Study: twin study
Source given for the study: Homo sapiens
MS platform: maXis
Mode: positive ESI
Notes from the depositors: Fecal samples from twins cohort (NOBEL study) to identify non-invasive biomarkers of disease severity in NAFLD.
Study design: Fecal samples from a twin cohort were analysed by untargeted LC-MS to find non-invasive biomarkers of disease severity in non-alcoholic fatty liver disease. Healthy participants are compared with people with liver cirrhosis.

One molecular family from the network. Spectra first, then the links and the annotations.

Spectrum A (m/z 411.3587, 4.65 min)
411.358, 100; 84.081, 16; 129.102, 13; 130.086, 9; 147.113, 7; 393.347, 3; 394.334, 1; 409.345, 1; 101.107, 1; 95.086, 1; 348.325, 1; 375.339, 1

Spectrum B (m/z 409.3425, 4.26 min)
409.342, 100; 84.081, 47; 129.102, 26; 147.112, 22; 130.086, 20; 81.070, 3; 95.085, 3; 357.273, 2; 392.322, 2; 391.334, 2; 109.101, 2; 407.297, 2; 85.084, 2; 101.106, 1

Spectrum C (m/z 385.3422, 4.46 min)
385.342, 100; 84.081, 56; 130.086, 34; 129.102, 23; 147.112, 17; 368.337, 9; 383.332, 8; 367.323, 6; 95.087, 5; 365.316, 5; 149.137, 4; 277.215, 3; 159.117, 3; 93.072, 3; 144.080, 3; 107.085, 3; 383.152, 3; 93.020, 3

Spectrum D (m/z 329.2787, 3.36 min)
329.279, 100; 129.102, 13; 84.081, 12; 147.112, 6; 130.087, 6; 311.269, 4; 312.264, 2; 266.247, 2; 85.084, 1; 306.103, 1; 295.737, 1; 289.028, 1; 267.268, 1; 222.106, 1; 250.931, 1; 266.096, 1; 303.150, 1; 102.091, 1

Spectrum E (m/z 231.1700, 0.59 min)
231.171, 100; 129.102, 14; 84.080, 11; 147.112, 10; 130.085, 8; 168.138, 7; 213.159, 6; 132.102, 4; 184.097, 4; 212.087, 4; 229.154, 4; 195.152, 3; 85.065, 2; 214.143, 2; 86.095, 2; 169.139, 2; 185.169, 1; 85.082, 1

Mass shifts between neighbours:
A vs D: delta m/z 82.080, +C6H10
A vs B: delta m/z 2.016, +H2
A vs E: delta m/z 180.189, +C13H24
A vs C: delta m/z 26.017, +C2H2

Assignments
D: Peaks explained: 147.112 C6H15N2O2+, 129.102 C6H13N2O+, 84.081 C5H10N+. Formula C18H36N2O3, ion [M+H]+. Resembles Lys-C12:0 (CCCCCCCCCCCC(=O)NC(CCCCN)C(=O)O) but not peak for peak; possibly an isomer. Chain, branch and double-bond positions are not determined. Belongs to Organic acids and derivatives / Carboxylic acids and derivatives.
A: FA 18:1 amide of lysine, C24H46N2O3, [M+H]+ (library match). Class: N-acyl amide.
B: Peaks explained: 147.112 C6H15N2O2+, 130.086 C6H12NO2+, 129.102 C6H13N2O+, 95.085 C7H11+, 84.081 C5H10N+, 81.070 C6H9+. Composition C24H45N2O3+; not identified further. Class: Carboxylic acids and derivatives. Estimated probability 1.00.
E: Fragment formulas: 213.159 C11H21N2O2+, 168.138 C10H18NO+, 147.112 C6H15N2O2+, 130.085 C6H12NO2+, 129.102 C6H13N2O+, 84.080 C5H10N+. Level 3: related to the [M+H]+ ion of C4:0 N-Acyl Lysine, CCCC(=O)NCCCCC(N)C(=O)O, with +CH2 (+14.0157 Da). Formula C11H22N2O3, [M+H]+. The scaffold is a hypothesis.
C: Level 3: C22H44N2O3 | [M+H]+ | Lys-C16:0 or isomer | CCCCCCCCCCCCCCCC(=O)NC(CCCCN)C(=O)O Alternative with the same formula: CCCCCCCCCCCCCCCC(=O)NCCCCC(N)C(=O)O. Belongs to Carboxylic acids and derivatives.
